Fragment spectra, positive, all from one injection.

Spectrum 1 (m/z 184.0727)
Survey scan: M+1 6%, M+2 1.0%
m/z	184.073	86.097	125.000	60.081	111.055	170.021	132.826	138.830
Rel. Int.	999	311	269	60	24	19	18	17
C5H15NO4P, seen as [M]+; assigned to Phosphocholine, C[N+](C)(C)CCOP(=O)([O-])O. Estimated probability 0.95. RT = 717 s Collision energy 35.
Annotated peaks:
- 60.081 = C3H10N+ protonated trimethylamine
- 86.097 = C5H12N+ loss of H3PO4
- 125.000 = C2H6O4P+ loss of C3H9N
- 184.073 = C5H15NO4P+ (precursor)
Chance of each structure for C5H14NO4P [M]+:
- Phosphocholine, C[N+](C)(C)CCOP(=O)([O-])O (95%)
- something else (5%)

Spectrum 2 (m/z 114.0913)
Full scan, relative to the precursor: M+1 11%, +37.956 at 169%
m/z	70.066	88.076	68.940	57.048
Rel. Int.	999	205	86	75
Ion formula C6H12NO+; adduct and structure open. Estimated probability 0.94. RT = 744 s Collision energy 35.
Annotated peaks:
- 70.066 = C4H8N+ loss of C2H4O
- 88.076 = C4H10NO+ loss of C2H2
Chance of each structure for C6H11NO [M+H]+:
- 2,4,5-trimethyl-2,5-dihydro-1,3-oxazole, CC1=NC(C)OC1C (26%)
- something else (74%)

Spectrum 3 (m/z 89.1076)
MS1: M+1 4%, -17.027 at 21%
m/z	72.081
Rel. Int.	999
Ion formula C4H13N2+; adduct and structure open. Likely class: Organonitrogen compounds. Estimated probability 1.00. RT = 888 s Collision energy 35.
Annotated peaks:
- 72.081 = C4H10N+ loss of NH3
Chance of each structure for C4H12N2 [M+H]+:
- Putrescine, NCCCCN (11%)
- 1,1-Dimethylethylenediamine, CN(C)CCN (3%)
- something else (86%)

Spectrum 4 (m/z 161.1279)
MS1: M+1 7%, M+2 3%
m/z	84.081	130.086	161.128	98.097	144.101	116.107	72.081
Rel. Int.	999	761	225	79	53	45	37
N-Methyllysine, C7H16N2O2, [M+H]+, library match (level 2). SMILES CNCCCCC(N)C(=O)O. Compound class: Carboxylic acids and derivatives. RT = 693 s Collision energy 35.
Annotated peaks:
- 84.081 = C5H10N+ loss of C2H7NO2
- 98.097 = C6H12N+ loss of CH5NO2
- 116.107 = C6H14NO+ loss of CH3NO
- 130.086 = C6H12NO2+ loss of CH5N
- 144.101 = C7H14NO2+ loss of NH3
- 161.128 = C7H17N2O2+ (precursor)

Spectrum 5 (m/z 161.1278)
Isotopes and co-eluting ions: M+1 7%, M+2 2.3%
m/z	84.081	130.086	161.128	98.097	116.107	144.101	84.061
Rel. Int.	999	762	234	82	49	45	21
Neutral formula C7H16N2O2 ([M+H]+); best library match N-Methyllysine, SMILES CNCCCCC(N)C(=O)O. Belongs to Organic acids and derivatives > Carboxylic acids and derivatives. RT = 717 s Collision energy 35.
Annotated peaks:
- 84.081 = C5H10N+ loss of C2H7NO2
- 98.097 = C6H12N+ loss of CH5NO2
- 116.107 = C6H14NO+ loss of CH3NO
- 130.086 = C6H12NO2+ loss of CH5N
- 144.101 = C7H14NO2+ loss of NH3
- 161.128 = C7H17N2O2+ (precursor)

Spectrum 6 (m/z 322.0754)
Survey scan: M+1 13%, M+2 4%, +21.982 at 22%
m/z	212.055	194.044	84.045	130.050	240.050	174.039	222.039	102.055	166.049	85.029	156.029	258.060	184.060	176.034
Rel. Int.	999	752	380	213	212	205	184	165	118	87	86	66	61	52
C11H16NO10+; most likely C11H15NO10 as [M+H]+. No structure assigned. Likely class: Carboxylic acids and derivatives. Estimated probability 1.00. RT = 744 s Collision energy 35.
Annotated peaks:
- 84.045 = C4H6NO+
- 85.029 = C4H5O2+
- 102.055 = C4H8NO2+
- 130.050 = C5H8NO3+
- 156.029 = C6H6NO4+
- 166.049 = C8H8NO3+
- 174.039 = C6H8NO5+
- 176.034 = C9H6NO3+
- 184.060 = C8H10NO4+
- 194.044 = C9H8NO4+
- 212.055 = C9H10NO5+
- 222.039 = C10H8NO5+
- 240.050 = C10H10NO6+ loss of CH6O4
- 258.060 = C10H12NO7+ loss of CH2O2 + H2O
Chance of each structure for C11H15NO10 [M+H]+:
- O=C(O)CCC(NC(=O)CC(O)(CC(=O)O)C(=O)O)C(=O)O (30%)
- O=C(O)CCC(NC(=O)C(O)(CC(=O)O)CC(=O)O)C(=O)O (23%)
- NC(CCC(=O)O)C(=O)OC(CC(=O)O)(CC(=O)O)C(=O)O (5%)
- something else (42%)

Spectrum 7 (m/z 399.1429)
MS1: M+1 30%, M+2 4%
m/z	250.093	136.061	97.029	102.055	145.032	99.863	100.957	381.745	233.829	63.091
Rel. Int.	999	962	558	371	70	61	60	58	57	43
Ion formula C15H23N6O5S+; adduct and structure open. Likely class: 5'-deoxyribonucleosides. Estimated probability 1.00. RT = 603 s Collision energy 35.
Annotated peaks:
- 97.029 = C5H5O2+
- 102.055 = C4H8NO2+
- 136.061 = C5H6N5+
- 145.032 = C6H9O2S+
- 250.093 = C10H12N5O3+

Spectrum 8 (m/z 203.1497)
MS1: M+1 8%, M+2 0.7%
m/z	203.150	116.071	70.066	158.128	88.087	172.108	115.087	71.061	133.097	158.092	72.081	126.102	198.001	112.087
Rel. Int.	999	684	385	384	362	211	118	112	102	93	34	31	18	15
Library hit: Symmetric dimethylarginine; C8H18N4O2; [M+H]+; CN=C(NC)NCCCC(N)C(=O)O. The isomer N,N-dimethylarginine (CN(C)C(=N)NCCCC(N)C(=O)O) fits about as well. Class: Organic acids and derivatives > Carboxylic acids and derivatives. RT = 610 s Collision energy 35.
Annotated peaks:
- 70.066 = C4H8N+
- 71.061 = C3H7N2+
- 72.081 = C4H10N+
- 88.087 = C3H10N3+
- 115.087 = C5H11N2O+ loss of C3H8N2O
- 116.071 = C5H10NO2+ loss of C3H9N3
- 126.102 = C6H12N3+ loss of C2H7NO2
- 133.097 = C5H13N2O2+ loss of C3H6N2
- 158.128 = C7H16N3O+ loss of CH3NO
- 172.108 = C7H14N3O2+ loss of CH5N
- 203.150 = C8H19N4O2+ (precursor)

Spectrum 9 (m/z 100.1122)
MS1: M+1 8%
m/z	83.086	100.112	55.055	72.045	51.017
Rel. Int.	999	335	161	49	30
Ion formula C6H14N+; adduct and structure open. Estimated probability 1.00. RT = 710 s Collision energy 35.
Annotated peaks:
- 55.055 = C4H7+ loss of C2H7N
- 83.086 = C6H11+ loss of NH3
- 100.112 = C6H14N+ (precursor)

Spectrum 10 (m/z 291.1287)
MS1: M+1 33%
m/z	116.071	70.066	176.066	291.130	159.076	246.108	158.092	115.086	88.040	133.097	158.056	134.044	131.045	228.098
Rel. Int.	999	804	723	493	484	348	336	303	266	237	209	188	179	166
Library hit: Argininosuccinic acid; C10H18N4O6; [M+H]+; NC(CCCNC(=N)NC(CC(=O)O)C(=O)O)C(=O)O. RT = 561 s Collision energy 35.
Annotated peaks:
- 70.066 = C4H8N+
- 88.040 = C3H6NO2+
- 115.086 = C5H11N2O+
- 116.071 = C5H10NO2+ (piece *CCCC(N)C(=O)O)
- 131.045 = C4H7N2O3+
- 133.097 = C5H13N2O2+ (piece *NCCCC(N)C(=O)O)
- 134.044 = C4H8NO4+ (piece *NC(CC(=O)O)C(=O)O)
- 158.056 = C5H8N3O3+
- 159.076 = C6H11N2O3+
- 176.066 = C5H10N3O4+ (piece *NC(=N)NC(CC(=O)O)C(=O)O)
- 228.098 = C9H14N3O4+ loss of CH5NO2
- 246.108 = C9H16N3O5+ loss of CH3NO
- 291.130 = C10H19N4O6+ (precursor)

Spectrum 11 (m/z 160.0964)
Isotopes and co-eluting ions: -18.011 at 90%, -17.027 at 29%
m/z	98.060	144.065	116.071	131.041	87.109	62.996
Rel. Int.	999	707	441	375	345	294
Ion formula C7H14NO3+; adduct and structure open. Estimated probability 0.99. RT = 571 s Collision energy 35.
Annotated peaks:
- 98.060 = C5H8NO+ loss of C2H6O2
- 116.071 = C5H10NO2+ loss of C2H4O
- 144.065 = C6H10NO3+ loss of CH4

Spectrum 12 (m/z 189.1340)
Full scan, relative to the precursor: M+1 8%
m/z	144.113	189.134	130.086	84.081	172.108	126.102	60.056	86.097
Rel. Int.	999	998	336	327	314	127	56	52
[M+H]+, C7H16N4O2, N=C(N)NCCCCC(N)C(=O)O, Homoarginine [level 2]. RT = 824 s Collision energy 35.
Annotated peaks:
- 84.081 = C5H10N+
- 86.097 = C5H12N+
- 126.102 = C6H12N3+ loss of CH5NO2
- 130.086 = C6H12NO2+ (piece *CCCCC(N)C(=O)O)
- 144.113 = C6H14N3O+ loss of CH3NO
- 172.108 = C7H14N3O2+ loss of NH3
- 189.134 = C7H17N4O2+ (precursor)

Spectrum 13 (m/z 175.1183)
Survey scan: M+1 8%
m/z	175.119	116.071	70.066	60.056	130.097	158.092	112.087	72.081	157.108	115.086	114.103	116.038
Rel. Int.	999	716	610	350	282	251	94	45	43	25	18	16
Neutral formula C6H14N4O2 ([M+H]+); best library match Arginine, SMILES N=C(N)NCCCC(N)C(=O)O. Isomers are not excluded. RT = 777 s Collision energy 35.
Annotated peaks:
- 70.066 = C4H8N+
- 72.081 = C4H10N+
- 112.087 = C5H10N3+ loss of CH5NO2
- 114.103 = C5H12N3+ loss of CH3NO2
- 115.086 = C5H11N2O+ loss of CH4N2O
- 116.071 = C5H10NO2+ (piece *CCCC(N)C(=O)O)
- 130.097 = C5H12N3O+ loss of CH3NO
- 157.108 = C6H13N4O+ loss of H2O
- 158.092 = C6H12N3O2+ loss of NH3
- 175.119 = C6H15N4O2+ (precursor)

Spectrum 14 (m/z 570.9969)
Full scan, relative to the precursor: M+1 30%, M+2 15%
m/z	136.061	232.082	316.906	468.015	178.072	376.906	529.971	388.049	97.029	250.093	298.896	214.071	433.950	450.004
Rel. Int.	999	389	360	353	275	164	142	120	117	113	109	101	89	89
Unassigned. RT = 577 s Collision energy 35.

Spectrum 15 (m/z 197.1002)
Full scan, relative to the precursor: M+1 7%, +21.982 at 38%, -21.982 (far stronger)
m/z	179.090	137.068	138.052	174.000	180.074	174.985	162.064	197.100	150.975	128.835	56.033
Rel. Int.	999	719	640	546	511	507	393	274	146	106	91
Tentative: Arginine (C6H14N4O2, [M+Na]+), N=C(N)NCCCC(N)C(=O)O, or a close isomer. Compound class: Organic acids and derivatives / Carboxylic acids and derivatives. RT = 777 s Collision energy 35.
Annotated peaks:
- 137.068 = C5H10N2NaO+ loss of CH4N2O
- 138.052 = C5H9NNaO2+ loss of CH5N3
- 179.090 = C6H12N4NaO+ loss of H2O
- 180.074 = C6H11N3NaO2+ loss of NH3
- 197.100 = C6H14N4NaO2+ (precursor)

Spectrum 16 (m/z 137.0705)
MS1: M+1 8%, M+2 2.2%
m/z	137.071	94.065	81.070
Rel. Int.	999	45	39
Ion formula C7H9N2O+; adduct and structure open. Estimated probability 0.99. RT = 794 s Collision energy 40.
Annotated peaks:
- 81.070 = C6H9+ loss of CN2O
- 94.065 = C6H8N+ loss of HNCO
- 137.071 = C7H9N2O+ (precursor)

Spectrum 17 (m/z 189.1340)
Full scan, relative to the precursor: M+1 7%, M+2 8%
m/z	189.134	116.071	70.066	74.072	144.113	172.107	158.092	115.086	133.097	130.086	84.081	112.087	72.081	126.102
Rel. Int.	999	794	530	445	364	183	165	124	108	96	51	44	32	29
Targinine, C7H16N4O2, [M+H]+, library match (level 2). SMILES CNC(=N)NCCCC(N)C(=O)O. RT = 692 s Collision energy 35.
Annotated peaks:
- 70.066 = C4H8N+
- 72.081 = C4H10N+
- 112.087 = C5H10N3+ loss of C2H7NO2
- 115.086 = C5H11N2O+ loss of C2H6N2O
- 116.071 = C5H10NO2+ (piece *CCCC(N)C(=O)O)
- 126.102 = C6H12N3+ loss of CH5NO2
- 133.097 = C5H13N2O2+ (piece *NCCCC(N)C(=O)O)
- 144.113 = C6H14N3O+ loss of CH3NO
- 158.092 = C6H12N3O2+ loss of CH5N
- 172.107 = C7H14N3O2+ loss of NH3
- 189.134 = C7H17N4O2+ (precursor)

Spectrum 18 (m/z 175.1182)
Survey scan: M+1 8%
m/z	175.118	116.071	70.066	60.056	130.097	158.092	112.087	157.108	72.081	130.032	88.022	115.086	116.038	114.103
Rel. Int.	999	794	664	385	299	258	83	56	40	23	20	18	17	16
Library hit: Arginine; C6H14N4O2; [M+H]+; OC(=O)C(N)CCCNC(=N)N. (Carboxylic acids and derivatives). RT = 800 s Collision energy 35.
Annotated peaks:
- 70.066 = C4H8N+
- 72.081 = C4H10N+
- 112.087 = C5H10N3+ loss of CH5NO2
- 114.103 = C5H12N3+ loss of CH3NO2
- 115.086 = C5H11N2O+ loss of CH4N2O
- 116.071 = C5H10NO2+ (piece *CCCC(N)C(=O)O)
- 130.097 = C5H12N3O+ loss of CH3NO
- 157.108 = C6H13N4O+ loss of H2O
- 158.092 = C6H12N3O2+ loss of NH3
- 175.118 = C6H15N4O2+ (precursor)

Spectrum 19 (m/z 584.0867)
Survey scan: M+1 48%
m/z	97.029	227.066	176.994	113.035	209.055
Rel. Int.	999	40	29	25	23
Uridine diphosphate glucose, C15H24N2O17P2, [M+NH4]+, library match (level 2). SMILES O=c1ccn(C2OC(COP(=O)(O)OP(=O)(O)OC3OC(CO)C(O)C(O)C3O)C(O)C2O)c(=O)[nH]1 A positional isomer or stereoisomer could give the same spectrum. RT = 568 s Collision energy 35.
Annotated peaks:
- 97.029 = C5H5O2+
- 113.035 = C4H5N2O2+
- 176.994 = C5H6O5P+
- 209.055 = C9H9N2O4+
- 227.066 = C9H11N2O5+

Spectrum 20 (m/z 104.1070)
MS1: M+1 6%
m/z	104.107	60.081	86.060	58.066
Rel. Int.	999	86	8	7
C5H14NO, seen as [M]+; assigned to Choline, C[N+](C)(C)CCO. Likely class: Organonitrogen compounds. Estimated probability 0.93. RT = 637 s Collision energy 35.
Annotated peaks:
- 58.066 = C3H8N+ dimethyliminium
- 60.081 = C3H10N+ protonated trimethylamine
- 104.107 = C5H14NO+ (precursor)
Chance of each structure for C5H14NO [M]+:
- Choline, C[N+](C)(C)CCO (93%)
- something else (7%)

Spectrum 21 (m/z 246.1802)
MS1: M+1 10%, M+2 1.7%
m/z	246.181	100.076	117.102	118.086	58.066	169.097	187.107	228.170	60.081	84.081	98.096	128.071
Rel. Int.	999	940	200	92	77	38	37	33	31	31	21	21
C11H24N3O3+; most likely C11H24N3O3 as [M]+. No structure assigned. Likely class: Carboxylic acids and derivatives. Estimated probability 0.71. RT = 754 s Collision energy 35.
Annotated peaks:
- 58.066 = C3H8N+
- 100.076 = C5H10NO+
- 117.102 = C5H13N2O+
- 118.086 = C5H12NO2+
- 169.097 = C8H13N2O2+ loss of C3H11NO
- 246.181 = C11H24N3O3+ (precursor)
Chance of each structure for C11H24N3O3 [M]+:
- C[N+](C)(C)CC(=O)NCCCCC(N)C(=O)O (22%)
- C[N+](C)(C)CC(=O)NC(CCCCN)C(=O)O (in silico) (12%)
- something else (66%)

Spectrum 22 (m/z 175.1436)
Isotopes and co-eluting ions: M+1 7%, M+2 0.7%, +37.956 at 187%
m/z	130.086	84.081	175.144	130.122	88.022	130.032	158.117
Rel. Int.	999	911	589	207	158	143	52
C8H19N2O2+; most likely C8H18N2O2 as [M+H]+. No structure assigned. Likely class: Carboxylic acids and derivatives. Estimated probability 0.81. RT = 587 s Collision energy 35.
Annotated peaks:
- 84.081 = C5H10N+ loss of C3H9NO2
- 130.086 = C6H12NO2+ loss of C2H7N
- 130.122 = C7H16NO+ loss of CH3NO
- 158.117 = C8H16NO2+ loss of NH3
- 175.144 = C8H19N2O2+ (precursor)
Chance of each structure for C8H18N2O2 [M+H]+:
- N6,N6-Dimethyllysine, CN(C)CCCCC(N)C(=O)O (38%)
- 2-amino-6-(ethylamino)hexanoic acid, CCNCCCCC(N)C(=O)O (5%)
- something else (57%)

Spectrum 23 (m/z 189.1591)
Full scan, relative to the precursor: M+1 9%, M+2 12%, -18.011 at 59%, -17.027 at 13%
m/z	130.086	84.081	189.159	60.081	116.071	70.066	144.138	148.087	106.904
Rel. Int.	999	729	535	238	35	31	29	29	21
Ion formula C9H21N2O2+; adduct and structure open. Likely class: Carboxylic acids and derivatives. Estimated probability 1.00. RT = 675 s Collision energy 35.
Annotated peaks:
- 60.081 = C3H10N+
- 84.081 = C5H10N+
- 130.086 = C6H12NO2+ loss of C3H9N
- 189.159 = C9H21N2O2+ (precursor)

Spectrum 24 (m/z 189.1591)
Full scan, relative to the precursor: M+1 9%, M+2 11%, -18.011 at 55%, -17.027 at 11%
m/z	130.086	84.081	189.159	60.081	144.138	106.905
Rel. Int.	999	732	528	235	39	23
Ion formula C9H21N2O2+; adduct and structure open. Likely class: Carboxylic acids and derivatives. Estimated probability 1.00. RT = 650 s Collision energy 35.
Annotated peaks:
- 60.081 = C3H10N+
- 84.081 = C5H10N+
- 130.086 = C6H12NO2+ loss of C3H9N
- 189.159 = C9H21N2O2+ (precursor)

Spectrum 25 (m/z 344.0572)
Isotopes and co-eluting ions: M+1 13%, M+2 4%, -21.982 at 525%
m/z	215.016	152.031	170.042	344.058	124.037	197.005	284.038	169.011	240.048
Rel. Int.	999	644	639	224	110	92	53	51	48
C11H15NNaO10+; most likely C11H15NO10 as [M+Na]+. No structure assigned. Likely class: Carboxylic acids and derivatives. Estimated probability 0.97. RT = 751 s Collision energy 35.
Annotated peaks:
- 124.037 = C4H7NNaO2+
- 152.031 = C5H7NNaO3+
- 169.011 = C5H6NaO5+
- 170.042 = C5H9NNaO4+
- 197.005 = C6H6NaO6+
- 215.016 = C6H8NaO7+
- 240.048 = C8H11NNaO6+
- 284.038 = C9H11NNaO8+ loss of C2H4O2
- 344.058 = C11H15NNaO10+ (precursor)
Chance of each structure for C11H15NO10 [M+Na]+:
- O=C(O)CCC(NC(=O)CC(O)(CC(=O)O)C(=O)O)C(=O)O (16%)
- O=C(O)CCC(NC(=O)C(O)(CC(=O)O)CC(=O)O)C(=O)O (5%)
- NC(CCC(=O)OC(CC(=O)O)(CC(=O)O)C(=O)O)C(=O)O (5%)
- NC(CCC(=O)O)C(=O)OC(CC(=O)O)(CC(=O)O)C(=O)O (4%)
- something else (70%)

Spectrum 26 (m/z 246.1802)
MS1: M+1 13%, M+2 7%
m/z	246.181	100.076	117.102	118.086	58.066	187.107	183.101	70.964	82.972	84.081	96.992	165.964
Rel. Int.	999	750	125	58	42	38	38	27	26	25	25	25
Ion formula C11H24N3O3+; adduct and structure open. Likely class: Carboxylic acids and derivatives. Estimated probability 1.00. RT = 777 s Collision energy 35.
Annotated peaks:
- 58.066 = C3H8N+
- 100.076 = C5H10NO+
- 117.102 = C5H13N2O+
- 118.086 = C5H12NO2+
- 187.107 = C8H15N2O3+ loss of C3H9N
- 246.181 = C11H24N3O3+ (precursor)
Chance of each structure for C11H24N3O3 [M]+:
- C[N+](C)(C)CC(=O)NCCCCC(N)C(=O)O (22%)
- C[N+](C)(C)CC(=O)NC(CCCCN)C(=O)O (in silico) (12%)
- something else (66%)

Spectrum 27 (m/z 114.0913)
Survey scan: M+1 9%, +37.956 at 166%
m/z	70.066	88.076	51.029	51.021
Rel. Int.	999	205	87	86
Ion formula C6H12NO+; adduct and structure open. Estimated probability 0.93. RT = 804 s Collision energy 35.
Annotated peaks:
- 70.066 = C4H8N+ loss of C2H4O
- 88.076 = C4H10NO+ loss of C2H2
Chance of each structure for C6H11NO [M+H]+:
- 2,4,5-trimethyl-2,5-dihydro-1,3-oxazole, CC1=NC(C)OC1C (26%)
- something else (74%)

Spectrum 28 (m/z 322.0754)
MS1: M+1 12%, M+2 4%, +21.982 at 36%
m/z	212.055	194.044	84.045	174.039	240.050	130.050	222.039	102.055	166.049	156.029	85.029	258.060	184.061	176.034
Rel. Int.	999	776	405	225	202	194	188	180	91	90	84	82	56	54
C11H16NO10+; most likely C11H15NO10 as [M+H]+. No structure assigned. Estimated probability 1.00. RT = 767 s Collision energy 35.
Annotated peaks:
- 84.045 = C4H6NO+
- 85.029 = C4H5O2+
- 102.055 = C4H8NO2+
- 130.050 = C5H8NO3+
- 156.029 = C6H6NO4+
- 166.049 = C8H8NO3+
- 174.039 = C6H8NO5+
- 176.034 = C9H6NO3+
- 184.061 = C8H10NO4+
- 194.044 = C9H8NO4+
- 212.055 = C9H10NO5+
- 222.039 = C10H8NO5+
- 240.050 = C10H10NO6+ loss of CH6O4
- 258.060 = C10H12NO7+ loss of CH2O2 + H2O
Chance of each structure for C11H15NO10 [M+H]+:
- O=C(O)CCC(NC(=O)CC(O)(CC(=O)O)C(=O)O)C(=O)O (30%)
- O=C(O)CCC(NC(=O)C(O)(CC(=O)O)CC(=O)O)C(=O)O (23%)
- NC(CCC(=O)O)C(=O)OC(CC(=O)O)(CC(=O)O)C(=O)O (5%)
- something else (42%)

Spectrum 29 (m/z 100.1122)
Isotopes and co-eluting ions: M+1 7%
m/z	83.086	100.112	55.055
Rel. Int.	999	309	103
Ion formula C6H14N+; adduct and structure open. Likely class: Organonitrogen compounds. Estimated probability 1.00. RT = 685 s Collision energy 35.
Annotated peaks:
- 55.055 = C4H7+ loss of C2H7N
- 83.086 = C6H11+ loss of NH3
- 100.112 = C6H14N+ (precursor)

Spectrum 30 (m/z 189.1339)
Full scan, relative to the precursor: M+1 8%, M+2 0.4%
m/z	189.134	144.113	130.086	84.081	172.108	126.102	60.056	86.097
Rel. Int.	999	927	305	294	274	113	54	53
Putatively Homoarginine (C7H16N4O2, [M+H]+): N=C(N)NCCCCC(N)C(=O)O. RT = 800 s Collision energy 35.
Annotated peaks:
- 84.081 = C5H10N+
- 86.097 = C5H12N+
- 126.102 = C6H12N3+ loss of CH5NO2
- 130.086 = C6H12NO2+ (piece *CCCCC(N)C(=O)O)
- 144.113 = C6H14N3O+ loss of CH3NO
- 172.108 = C7H14N3O2+ loss of NH3
- 189.134 = C7H17N4O2+ (precursor)

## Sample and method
Source: Mus musculus
Mass spectrometer: Thermo Q Exactive Orbitrap
Time: embryonic day 12
Health: normal pregnancy (euglycemic)
Material: fetal brain
Treatment: 13C-glucose infusion of dam for 3 hours
Genotype: wild type dam
Sample: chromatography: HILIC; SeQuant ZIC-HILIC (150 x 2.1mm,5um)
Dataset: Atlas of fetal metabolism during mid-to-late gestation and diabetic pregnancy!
